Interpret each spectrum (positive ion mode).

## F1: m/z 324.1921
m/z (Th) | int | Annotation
70.0654 | 148 | C4H8N+
84.0808 | 194 | C5H10N+
85.0648 | 566 | C5H9O+
86.0965 | 118 | C5H12N+
111.0440 | 94 | C6H7O2+
131.0858 | 215 | C10H11+
145.1013 | 145 | C11H13+
149.0961 | 215 | C10H13O+
156.0768 | 78 | C6H10N3O2+
161.1073 | 533 | C10H13N2+
163.1116 | 105 | 
163.1227 | 87 | C10H15N2+
167.1067 | 188 | C10H15O2+
179.1183 | 92 | C10H15N2O+
181.0608 | 99 | C8H9N2O3+
191.1068 | 469 | C12H15O2+
199.0716 | 118 | C8H11N2O4+
209.1173 | 514 | C12H17O3+
210.1210 | 94 | 
227.0789 | 355 | 
227.1276 | 999 | C12H19O4+
228.1310 | 150 | 
247.0522 | 98 | 
260.1755 | 103 | C15H22N3O+
279.1485 | 131 | 
306.1811 | 962 | C16H24N3O3+
307.1849 | 204 | 
324.1915 | 455 | C16H26N3O4+ (precursor)
Tentative composition C16H26N3O4+. Estimated probability 0.55. It comes off at 139 s.

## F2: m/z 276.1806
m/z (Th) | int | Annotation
55.0547 | 44 | C4H7+
70.0654 | 835 | C4H8N+
71.0493 | 180 | C4H7O+
71.0688 | 61 | 
88.0757 | 90 | C4H10NO+
97.1012 | 122 | C7H13+
107.0854 | 36 | 
116.0705 | 52 | C5H10NO2+
117.0546 | 58 | C5H9O3+
120.0809 | 74 | C8H10N+
121.0649 | 40 | C8H9O+
125.0963 | 57 | C8H13O+
133.0319 | 31 | 
134.0813 | 999 | C5H12NO3+
139.0392 | 42 | C7H7O3+
163.1229 | 33 | 
212.1648 | 111 | C12H22NO2+
230.1750 | 31 | 
231.1128 | 44 | 
258.1699 | 276 | C13H24NO4+
258.2063 | 51 | 
259.1739 | 31 | 
276.1809 | 366 | C13H26NO5+ (precursor)
C13H26NO5+; most likely C13H25NO5 as [M+H]+. No structure assigned. Estimated probability 0.96. It comes off at 140 s.

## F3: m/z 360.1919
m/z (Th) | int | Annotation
70.0653 | 512 | C4H8N+
72.0810 | 299 | C4H10N+
84.0808 | 823 | C5H10N+
86.0965 | 502 | C5H12N+
88.0394 | 63 | C3H6NO2+
102.0551 | 91 | C4H8NO2+
110.0713 | 61 | C5H8N3+
116.0708 | 582 | C5H10NO2+
118.0862 | 63 | C5H12NO2+
120.0809 | 388 | C8H10N+
129.1026 | 96 | C6H13N2O+
130.0866 | 110 | C6H12NO2+
132.1022 | 62 | C6H14NO2+
147.1127 | 68 | C6H15N2O2+
186.0915 | 999 | C12H12NO+
187.0951 | 111 | 
201.1239 | 187 | C9H17N2O3+
214.0862 | 80 | C13H12NO2+
215.1394 | 80 | C10H19N2O3+
216.1231 | 91 | C10H18NO4+
217.1341 | 85 | C13H17N2O+
219.1492 | 113 | C13H19N2O+
229.1183 | 62 | C10H17N2O4+
239.1401 | 77 | C12H19N2O3+
247.1438 | 101 | C14H19N2O2+
263.1386 | 68 | C14H19N2O3+
314.1871 | 108 | C18H24N3O2+
360.1911 | 349 | C19H26N3O4+ (precursor)
Composition C19H26N3O4+; not identified further. Estimated probability 0.92. It comes off at 145 s.

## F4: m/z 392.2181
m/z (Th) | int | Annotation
57.0703 | 106 | C4H9+
70.0654 | 679 | C4H8N+
71.0687 | 42 | 
71.0858 | 141 | C5H11+
72.0810 | 263 | C4H10N+
74.0603 | 51 | C3H8NO+
84.0446 | 37 | 
84.0809 | 81 | C5H10N+
86.0965 | 189 | C5H12N+
110.0714 | 48 | C5H8N3+
116.0707 | 163 | C5H10NO2+
120.0808 | 176 | C8H10N+
136.0760 | 244 | C8H10NO+
143.1180 | 151 | C7H15N2O+
149.0235 | 999 | C8H5O3+
150.0267 | 154 | 
166.0865 | 44 | C9H12NO2+
167.0337 | 103 | C8H7O4+
171.1130 | 46 | C8H15N2O2+
177.1021 | 34 | 
201.1237 | 40 | C9H17N2O3+
223.1078 | 73 | C11H15N2O3+
229.1546 | 515 | C11H21N2O3+
230.1583 | 47 | 
231.1126 | 37 | 
233.1279 | 135 | C13H17N2O2+
261.1237 | 84 | C14H17N2O3+
392.2188 | 99 | C20H30N3O5+ (precursor)
C20H30N3O5+; most likely C20H29N3O5 as [M+H]+. No structure assigned. Estimated probability 0.97. It comes off at 150 s.

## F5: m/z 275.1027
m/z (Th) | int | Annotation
60.0448 | 80 | C2H6NO+
70.0653 | 57 | C4H8N+
74.0239 | 85 | C2H4NO2+
84.0809 | 37 | 
86.0964 | 244 | 
105.0700 | 45 | C8H9+
110.0712 | 42 | 
116.0705 | 59 | C5H10NO2+
121.0650 | 46 | C8H9O+
130.0654 | 118 | C9H8N+
132.1021 | 147 | 
133.0650 | 97 | C9H9O+
139.0393 | 123 | C7H7O3+
156.0805 | 52 | C11H10N+
159.0916 | 999 | C10H11N2+
160.0948 | 61 | 
163.0755 | 45 | C10H11O2+
168.0807 | 53 | C12H10N+
181.0853 | 36 | 
184.0760 | 311 | C12H10NO+
188.0708 | 62 | C11H10NO2+
202.0865 | 991 | C12H12NO2+
203.0901 | 145 | 
231.1129 | 71 | C13H15N2O2+
240.0654 | 71 | C14H10NO3+
258.0759 | 116 | C14H12NO4+
259.0991 | 90 | 
275.1021 | 172 | C14H15N2O4+ (precursor)
Best formula C14H14N2O4 as [M+H]+; not identified further. It comes off at 150 s.

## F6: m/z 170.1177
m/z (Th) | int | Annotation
55.0547 | 171 | C4H7+
67.0545 | 203 | C5H7+
69.0702 | 169 | C5H9+
71.0494 | 199 | C4H7O+
79.0544 | 156 | C6H7+
81.0700 | 156 | C6H9+
83.0855 | 349 | C6H11+
85.0648 | 251 | C5H9O+
88.9526 | 516 | 
89.0710 | 169 | 
93.0699 | 300 | C7H9+
95.0855 | 430 | C7H11+
96.0444 | 144 | C5H6NO+
97.0648 | 186 | C6H9O+
97.1012 | 238 | C7H13+
107.0855 | 468 | C8H11+
109.0648 | 181 | C7H9O+
110.0601 | 464 | C6H8NO+
110.0965 | 436 | C7H12N+
111.0805 | 297 | C7H11O+
124.1123 | 149 | C8H14N+
125.0963 | 521 | C8H13O+
127.1118 | 140 | C8H15O+
130.9666 | 259 | 
138.0916 | 999 | C8H12NO+
140.1073 | 443 | C8H14NO+
148.9771 | 246 | 
170.1176 | 851 | C9H16NO2+ (precursor)
Composition C9H16NO2+; not identified further. Estimated probability 1.00. It comes off at 152 s.

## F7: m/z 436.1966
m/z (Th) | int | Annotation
70.0654 | 194 | 
72.0810 | 335 | 
84.0808 | 188 | 
86.0964 | 281 | 
119.0493 | 187 | C8H7O+
120.0808 | 137 | 
129.1024 | 138 | 
133.0650 | 189 | C9H9O+
137.0600 | 712 | C8H9O2+
147.0442 | 297 | C9H7O2+
149.0599 | 397 | C9H9O2+
150.0680 | 112 | C9H10O2+•
151.0756 | 107 | C9H11O2+
153.0549 | 105 | C8H9O3+
161.0598 | 959 | C10H9O2+
162.0676 | 218 | C10H10O2+•
179.0705 | 170 | C10H11O3+
195.0658 | 336 | C10H11O4+
203.0706 | 999 | C12H11O3+
204.0739 | 170 | 
221.0810 | 633 | C12H13O4+
233.0814 | 244 | C13H13O4+
285.1117 | 400 | C17H17O4+
297.1120 | 133 | 
325.1071 | 179 | C19H17O5+
327.1224 | 682 | C19H19O5+
328.1267 | 121 | 
345.1326 | 206 | C19H21O6+
Composition C22H30NO8+; not identified further. Estimated probability 0.94. It comes off at 154 s.

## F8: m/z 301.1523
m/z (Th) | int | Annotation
70.0654 | 70 | C4H8N+
72.0809 | 23 | C4H10N+
84.0807 | 22 | C5H10N+
86.0965 | 120 | C5H12N+
89.0596 | 34 | 
114.0552 | 35 | C5H8NO2+
116.0708 | 70 | C5H10NO2+
124.0756 | 24 | C7H10NO+
130.0655 | 25 | C9H8N+
132.0811 | 18 | C9H10N+
132.1021 | 36 | C6H14NO2+
136.0758 | 21 | C8H10NO+
142.0628 | 31 | C8H9NNa+
143.1181 | 92 | C7H15N2O+
154.0837 | 51 | C6H13NNaO2+
156.1382 | 28 | C9H18NO+
159.0917 | 125 | C10H11N2+
162.0549 | 19 | C9H8NO2+
170.0601 | 41 | 
171.1129 | 24 | C8H15N2O2+
180.1017 | 37 | C10H14NO2+
188.0685 | 411 | C9H11NNaO2+
189.0717 | 33 | 
221.0808 | 20 | 
283.1077 | 43 | 
284.2225 | 22 | 
285.1237 | 100 | 
301.1521 | 999 | C15H22N2NaO3+ (precursor)
C15H22N2NaO3+; most likely C15H22N2O3 as [M+Na]+. No structure assigned. Likely class: Carboxylic acids and derivatives. Estimated probability 0.95. It comes off at 155 s.

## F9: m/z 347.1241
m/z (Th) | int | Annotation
70.0654 | 45 | C4H8N+
84.0808 | 55 | C5H10N+
86.0965 | 142 | C5H12N+
92.0495 | 38 | C6H6N+
120.0809 | 37 | C8H10N+
136.0762 | 58 | C8H10NO+
138.0552 | 145 | C7H8NO2+
164.0706 | 106 | C9H10NO2+
166.0500 | 135 | C8H8NO3+
182.0814 | 159 | C9H12NO3+
187.1444 | 126 | 
215.1390 | 45 | 
226.0863 | 146 | C14H12NO2+
240.1019 | 67 | C15H14NO2+
241.0968 | 180 | C14H13N2O2+
242.1015 | 36 | 
256.0970 | 55 | C15H14NO3+
267.1129 | 58 | C16H15N2O2+
268.0967 | 122 | C16H14NO3+
269.0912 | 131 | 
283.1070 | 71 | C16H15N2O3+
286.1074 | 62 | C16H16NO4+
287.1025 | 249 | C15H15N2O4+
301.1186 | 254 | C16H17N2O4+
311.1028 | 79 | C17H15N2O4+
319.1290 | 80 | C16H19N2O5+
329.1131 | 74 | C17H17N2O5+
347.1237 | 999 | C17H19N2O6+ (precursor)
C17H19N2O6+; most likely C17H18N2O6 as [M+H]+. No structure assigned. Estimated probability 0.75. It comes off at 156 s.

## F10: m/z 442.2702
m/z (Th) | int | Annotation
72.0810 | 503 | C4H10N+
107.0492 | 132 | C7H7O+
112.1122 | 36 | 
149.0599 | 51 | C9H9O2+
205.1337 | 181 | C12H17N2O+
206.1178 | 999 | C12H16NO2+
207.1211 | 126 | 
220.1332 | 81 | C13H18NO2+
223.1440 | 30 | 
251.1025 | 39 | 
276.2069 | 73 | C16H26N3O+
277.1910 | 74 | C16H25N2O2+
294.2175 | 58 | C16H28N3O2+
425.2424 | 44 | C25H33N2O4+
442.2699 | 396 | C25H36N3O4+ (precursor)
C25H36N3O4+; most likely C25H35N3O4 as [M+H]+. No structure assigned. Likely class: Phenols. Estimated probability 0.96. It comes off at 159 s.
Candidates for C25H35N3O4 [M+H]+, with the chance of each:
- NCCCCN(CCCNC(=O)CCc1ccc(O)cc1)C(=O)CCc1ccc(O)cc1 (in silico), p=0.17
- O=C(CCc1ccc(O)cc1)NCCCCNCCCNC(=O)CCc1ccc(O)cc1 (in silico), p=0.03
- not listed, p=0.80

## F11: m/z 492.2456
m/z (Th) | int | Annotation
70.0654 | 226 | C4H8N+
72.0810 | 235 | C4H10N+
74.0603 | 369 | C3H8NO+
84.0445 | 124 | C4H6NO+
84.0808 | 56 | C5H10N+
86.0965 | 133 | C5H12N+
114.0915 | 60 | C6H12NO+
120.0812 | 52 | C8H10N+
129.0659 | 78 | C5H9N2O2+
130.0654 | 87 | C9H8N+
136.0762 | 52 | C8H10NO+
144.0807 | 52 | C10H10N+
159.0918 | 151 | C10H11N2+
159.1128 | 962 | C7H15N2O2+
160.1163 | 79 | 
183.1496 | 74 | C10H19N2O+
187.1079 | 592 | C8H15N2O3+
188.0709 | 706 | C11H10NO2+
189.0741 | 62 | 
205.0974 | 532 | C11H13N2O2+
206.1006 | 63 | 
211.1443 | 87 | C11H19N2O2+
245.0917 | 153 | C13H13N2O3+
260.1390 | 82 | C14H18N3O2+
288.1345 | 89 | C15H18N3O3+
288.1553 | 260 | C12H22N3O5+
306.1447 | 999 | C15H20N3O4+
307.1480 | 215 | 
C23H34N5O7+; most likely C23H33N5O7 as [M+H]+. No structure assigned. Estimated probability 0.99. It comes off at 160 s.
Candidates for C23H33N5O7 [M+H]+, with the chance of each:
- CC(C)C(NC(=O)C(N)CO)C(=O)NC(C(=O)NC(Cc1c[nH]c2ccccc12)C(=O)O)C(C)O (in silico), p=0.21
- not listed, p=0.79

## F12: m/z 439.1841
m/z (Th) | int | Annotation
60.0448 | 50 | C2H6NO+
70.0654 | 261 | C4H8N+
72.0810 | 159 | C4H10N+
84.0808 | 276 | C5H10N+
86.0965 | 260 | C5H12N+
86.0987 | 43 | 
91.8902 | 57 | 
104.0526 | 43 | 
116.0705 | 56 | C5H10NO2+
120.0810 | 86 | C8H10N+
130.0867 | 76 | C6H12NO2+
132.1020 | 53 | C6H14NO2+
136.0759 | 70 | C8H10NO+
155.1177 | 66 | C8H15N2O+
161.0962 | 83 | C11H13O+
165.0910 | 116 | C10H13O2+
172.1449 | 41 | 
206.0816 | 50 | C11H12NO3+
207.1020 | 85 | C12H15O3+
215.1391 | 78 | C10H19N2O3+
262.8624 | 41 | 
267.0281 | 42 | 
273.1072 | 123 | C11H17N2O6+
294.2184 | 51 | 
322.0747 | 64 | 
390.3692 | 42 | 
391.1482 | 49 | 
439.1839 | 999 | C22H28N2NaO6+ (precursor)
C22H28N2NaO6+; most likely C22H28N2O6 as [M+Na]+. No structure assigned. Likely class: Phenols. Another ion of the same compound would help confirm this. Estimated probability 0.91. It comes off at 160 s.

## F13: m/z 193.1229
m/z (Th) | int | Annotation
58.0656 | 66 | 
67.0545 | 124 | C5H7+
71.0494 | 51 | C4H7O+
79.0544 | 70 | C6H7+
81.0700 | 60 | C6H9+
89.0597 | 114 | 
91.0542 | 349 | C7H7+
93.0699 | 64 | C7H9+
95.0856 | 53 | C7H11+
105.0700 | 139 | C8H9+
107.0855 | 77 | C8H11+
107.9598 | 123 | 
119.0858 | 126 | C9H11+
128.0194 | 88 | 
130.0171 | 58 | 
131.0858 | 129 | C10H11+
133.0652 | 105 | C9H9O+
133.1014 | 999 | C10H13+
134.1047 | 81 | 
135.0443 | 130 | C8H7O2+
137.1075 | 161 | 
147.1170 | 253 | C11H15+
149.0963 | 187 | C10H13O+
157.1012 | 49 | C12H13+
164.1068 | 84 | 
170.9729 | 60 | 
175.1119 | 383 | C12H15O+
193.1228 | 274 | C12H17O2+ (precursor)
Composition C12H17O2+; not identified further. Estimated probability 1.00. It comes off at 161 s.
Candidates, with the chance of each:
- Jasmonic acid, CCC=CCC1C(=O)CCC1CC(=O)O as [M+H-H2O]+, p=0.25
- 3a,4,5,5a,6,7,8,9b-octahydro-3H-benzo[g][1]benzofuran-2-one, O=C1CC2CCC3CCCC=C3C2O1 as [M+H]+, p=0.08
- not listed, p=0.67

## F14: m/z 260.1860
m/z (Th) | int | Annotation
55.0547 | 34 | C4H7+
70.0654 | 43 | 
83.0855 | 31 | C6H11+
86.0965 | 32 | 
91.8900 | 30 | 
95.0493 | 34 | 
97.0648 | 39 | C6H9O+
97.1013 | 31 | C7H13+
100.0757 | 999 | C5H10NO+
101.0599 | 46 | C5H9O2+
101.0792 | 54 | 
107.0857 | 37 | C8H11+
116.0707 | 38 | 
118.0864 | 109 | C5H12NO2+
121.0650 | 61 | 
123.0805 | 39 | 
125.0964 | 34 | C8H13O+
167.0704 | 32 | 
169.0860 | 42 | 
179.1072 | 53 | 
201.0915 | 49 | 
202.0893 | 63 | 
242.1389 | 43 | 
242.1754 | 142 | C13H24NO3+
243.1773 | 32 | 
260.1857 | 93 | C13H26NO4+ (precursor)
Level 3: related to the [M+H]+ ion of 3-hydroxylauroyl 5-aminovaleric acid, CCCCCCCCCC(O)CC(=O)NCCCCC(=O)O, with -C4H8 (-56.0626 Da). Formula C13H25NO4, [M+H]+. The scaffold is a hypothesis. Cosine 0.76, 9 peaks. It comes off at 162 s.

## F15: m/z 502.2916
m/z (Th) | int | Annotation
56.0501 | 74 | C3H6N+
70.0637 | 68 | 
70.0654 | 354 | C4H8N+
72.0810 | 645 | C4H10N+
84.0811 | 175 | C5H10N+
86.0965 | 537 | C5H12N+
91.8920 | 69 | 
98.0599 | 64 | C5H8NO+
115.0871 | 80 | C5H11N2O+
120.0811 | 132 | C8H10N+
129.1028 | 76 | C6H13N2O+
137.0600 | 276 | C8H9O2+
159.0919 | 117 | C10H11N2+
173.1288 | 72 | C8H17N2O2+
185.1659 | 68 | C10H21N2O+
193.8448 | 73 | 
199.1196 | 121 | 
206.1175 | 83 | C12H16NO2+
213.1596 | 66 | C11H21N2O2+
220.1343 | 64 | C13H18NO2+
225.1229 | 68 | C11H17N2O3+
235.1441 | 129 | C13H19N2O2+
236.1281 | 999 | C13H18NO3+
237.1315 | 129 | 
253.1544 | 69 | C13H21N2O3+
307.2028 | 88 | C17H27N2O3+
481.5141 | 66 | 
502.2919 | 284 | C27H40N3O6+ (precursor)
C27H40N3O6+; most likely C27H39N3O6 as [M+H]+. No structure assigned. Estimated probability 0.90. It comes off at 164 s.
Candidates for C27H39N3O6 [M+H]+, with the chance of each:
- COc1cc(CCC(=O)NCCCCNCCCNC(=O)CCc2ccc(O)c(OC)c2)ccc1O (in silico), p=0.07
- COc1cc(CCC(=O)NCCCN(CCCCN)C(=O)CCc2ccc(O)c(OC)c2)ccc1O (in silico), p=0.03
- not listed, p=0.90

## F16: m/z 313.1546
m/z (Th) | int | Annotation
91.8904 | 56 | 
120.0809 | 999 | C8H10N+
121.0843 | 78 | 
142.1229 | 107 | C8H16NO+
166.0863 | 50 | C9H12NO2+
180.1018 | 31 | 
283.2124 | 37 | 
313.1536 | 106 | C18H21N2O3+ (precursor)
Phe-Phe, NC(Cc1ccccc1)C(=O)NC(Cc1ccccc1)C(=O)O or a close isomer (C18H20N2O3, [M+H]+). Likely class: Carboxylic acids and derivatives. Estimated probability 0.91. It comes off at 166 s.
Candidates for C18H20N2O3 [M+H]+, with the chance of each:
- Phe-Phe, NC(Cc1ccccc1)C(=O)NC(Cc1ccccc1)C(=O)O, p=0.91
- not listed, p=0.09

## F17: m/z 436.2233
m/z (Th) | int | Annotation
70.0654 | 187 | C4H8N+
72.0810 | 416 | C4H10N+
84.0809 | 292 | C5H10N+
86.0964 | 331 | C5H12N+
88.0394 | 115 | C3H6NO2+
91.8916 | 164 | 
110.0716 | 126 | C5H8N3+
116.0707 | 202 | C5H10NO2+
119.0492 | 73 | C8H7O+
120.0809 | 386 | C8H10N+
147.0442 | 606 | C9H7O2+
180.1017 | 127 | C10H14NO2+
189.0402 | 88 | 
203.0943 | 74 | C12H13NO2+•
204.1020 | 679 | C12H14NO2+
221.1285 | 138 | C12H17N2O2+
225.1211 | 131 | 
265.0860 | 95 | C17H13O3+
275.1751 | 154 | C16H23N2O2+
290.0825 | 84 | C18H12NO3+
291.0655 | 157 | C18H11O4+
292.2018 | 447 | 
322.1736 | 204 | 
324.1898 | 77 | 
348.1225 | 443 | C21H18NO4+
381.2799 | 89 | 
419.1966 | 143 | C25H27N2O4+
436.2230 | 999 | C25H30N3O4+ (precursor)
Composition C25H30N3O4+; not identified further. Estimated probability 0.96. It comes off at 167 s.

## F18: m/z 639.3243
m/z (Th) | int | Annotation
70.0653 | 251 | C4H8N+
84.0808 | 112 | C5H10N+
86.0965 | 485 | C5H12N+
116.0707 | 966 | C5H10NO2+
120.0809 | 735 | C8H10N+
140.0709 | 122 | C7H10NO2+
152.0706 | 111 | C8H10NO2+
187.1444 | 271 | C9H19N2O2+
200.0923 | 232 | C9H14NO4+
215.1393 | 138 | C10H19N2O3+
218.1026 | 163 | C9H16NO5+
221.1282 | 237 | C12H17N2O2+
233.1645 | 127 | C14H21N2O+
251.1389 | 280 | C13H19N2O3+
261.1231 | 121 | C14H17N2O3+
263.1387 | 999 | C14H19N2O3+
265.1544 | 480 | C14H21N2O3+
269.1494 | 158 | C13H21N2O4+
279.1337 | 375 | C14H19N2O4+
293.1495 | 262 | C15H21N2O4+
295.1647 | 601 | C15H23N2O4+
296.1688 | 143 | 
297.1444 | 121 | C14H21N2O5+
313.1758 | 298 | C15H25N2O5+
323.1596 | 423 | C16H23N2O5+
331.1857 | 146 | C15H27N2O6+
341.1703 | 169 | C16H25N2O6+
440.2171 | 136 | C21H32N2O8+•
C30H47N4O11+; most likely C30H46N4O11 as [M+H]+. No structure assigned. Likely class: Carboxylic acids and derivatives. Estimated probability 0.95. It comes off at 167 s.
Candidates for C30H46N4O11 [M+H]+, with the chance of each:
- CC(C)CC(NC(=O)C(NCC(=O)C(O)C(O)C(O)CO)C(C)O)C(=O)NC(Cc1ccccc1)C(=O)N1CCCC1C(=O)O (in silico), p=0.18
- not listed, p=0.82

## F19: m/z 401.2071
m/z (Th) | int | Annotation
70.0655 | 31 | 
72.0810 | 888 | C4H10N+
73.0843 | 40 | 
86.0964 | 99 | C5H12N+
107.0491 | 260 | C7H7O+
123.0441 | 243 | C7H7O2+
149.0598 | 96 | C9H9O2+
165.0546 | 184 | C9H9O3+
219.1491 | 59 | C13H19N2O+
220.1331 | 944 | C13H18NO2+
221.1366 | 142 | 
235.1441 | 51 | C13H19N2O2+
236.1280 | 999 | C13H18NO3+
237.1318 | 157 | 
237.1596 | 746 | C13H21N2O2+
238.1631 | 114 | 
253.1544 | 760 | C13H21N2O3+
254.1582 | 91 | 
401.2067 | 477 | C22H29N2O5+ (precursor)
C22H29N2O5+; most likely C22H28N2O5 as [M+H]+. No structure assigned. Likely class: Phenols. Estimated probability 0.98. It comes off at 170 s.
Candidates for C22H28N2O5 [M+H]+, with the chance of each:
- O=C(CCc1ccc(O)cc1)NCCCCNC(=O)CCc1ccc(O)c(O)c1 (in silico), p=0.21
- not listed, p=0.79

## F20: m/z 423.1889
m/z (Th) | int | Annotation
70.0654 | 74 | C4H8N+
72.0810 | 74 | C4H10N+
82.0008 | 36 | 
84.0808 | 106 | C5H10N+
86.0965 | 258 | C5H12N+
90.9766 | 41 | 
91.8902 | 43 | 
93.0701 | 36 | C7H9+
103.9129 | 36 | 
105.0698 | 46 | C8H9+
110.0713 | 40 | 
114.0914 | 54 | C6H12NO+
116.0707 | 62 | C5H10NO2+
120.0809 | 135 | C8H10N+
121.0649 | 115 | C8H9O+
130.0865 | 60 | C6H12NO2+
133.0650 | 103 | C9H9O+
137.0601 | 53 | C8H9O2+
138.0914 | 38 | C8H12NO+
167.1176 | 39 | C9H15N2O+
180.1020 | 75 | C10H14NO2+
209.9323 | 37 | 
249.1702 | 38 | 
310.1744 | 55 | 
378.1557 | 171 | C20H23N2NaO4+•
379.1579 | 70 | 
392.9038 | 43 | 
423.1887 | 999 | C22H28N2NaO5+ (precursor)
C22H28N2NaO5+; most likely C22H28N2O5 as [M+Na]+. No structure assigned. Likely class: Phenols. Another ion of the same compound would help confirm this. Estimated probability 0.92. It comes off at 171 s.

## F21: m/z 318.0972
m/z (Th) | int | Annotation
70.0654 | 58 | C4H8N+
86.0964 | 57 | 
105.0699 | 43 | C8H9+
123.0441 | 557 | C7H7O2+
124.0759 | 173 | C7H10NO+
130.0655 | 39 | 
132.0810 | 51 | C9H10N+
136.0395 | 999 | C7H6NO2+
136.0759 | 47 | C8H10NO+
137.0427 | 77 | 
144.0807 | 63 | C10H10N+
150.0914 | 154 | C9H12NO+
152.0706 | 44 | C8H10NO2+
154.0499 | 382 | C7H8NO3+
155.0531 | 56 | 
159.0916 | 135 | 
165.0547 | 81 | C9H9O3+
166.0862 | 75 | C9H12NO2+
178.0863 | 117 | C10H12NO2+
194.0815 | 86 | C10H12NO3+
195.0894 | 117 | C10H13NO3+•
196.0973 | 118 | 
246.1361 | 58 | 
257.1646 | 195 | 
283.1439 | 48 | 
301.1545 | 381 | 
302.1378 | 50 | 
302.1580 | 54 | 
C16H16NO6+; most likely C16H15NO6 as [M+H]+. No structure assigned. Likely class: Benzene and substituted derivatives. Estimated probability 0.94. It comes off at 173 s.

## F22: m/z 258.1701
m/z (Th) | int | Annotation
55.0547 | 41 | C4H7+
69.0338 | 94 | C4H5O+
70.0654 | 448 | C4H8N+
76.0395 | 37 | 
81.0700 | 220 | C6H9+
83.0856 | 31 | 
86.0965 | 123 | C5H12N+
95.0855 | 55 | C7H11+
97.1011 | 88 | C7H13+
116.0707 | 999 | C5H10NO2+
117.0740 | 46 | 
125.0962 | 34 | 
137.1327 | 145 | C10H17+
146.1178 | 38 | 
172.0758 | 158 | 
183.1382 | 78 | C11H19O2+
189.1024 | 73 | 
212.1646 | 33 | 
217.0971 | 47 | 
240.1591 | 174 | C13H22NO3+
258.1700 | 239 | C13H24NO4+ (precursor)
C13H24NO4+; most likely C13H23NO4 as [M+H]+. No structure assigned. Likely class: Carboxylic acids and derivatives. Estimated probability 0.91. It comes off at 176 s.
Candidates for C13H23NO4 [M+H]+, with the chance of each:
- CCCCCC(O)CC(=O)N1CCCC1C(=O)O (in silico), p=0.15
- not listed, p=0.85

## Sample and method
Organism or sample type: Homo sapiens
Acquired on: Q Exactive
Study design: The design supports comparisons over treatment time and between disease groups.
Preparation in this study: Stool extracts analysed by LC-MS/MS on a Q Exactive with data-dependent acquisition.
Sample metadata: clinical group: Crohn's disease; time: week 4; material: feces
Title: Untargeted Metabolomics Samples UCSD
MassIVE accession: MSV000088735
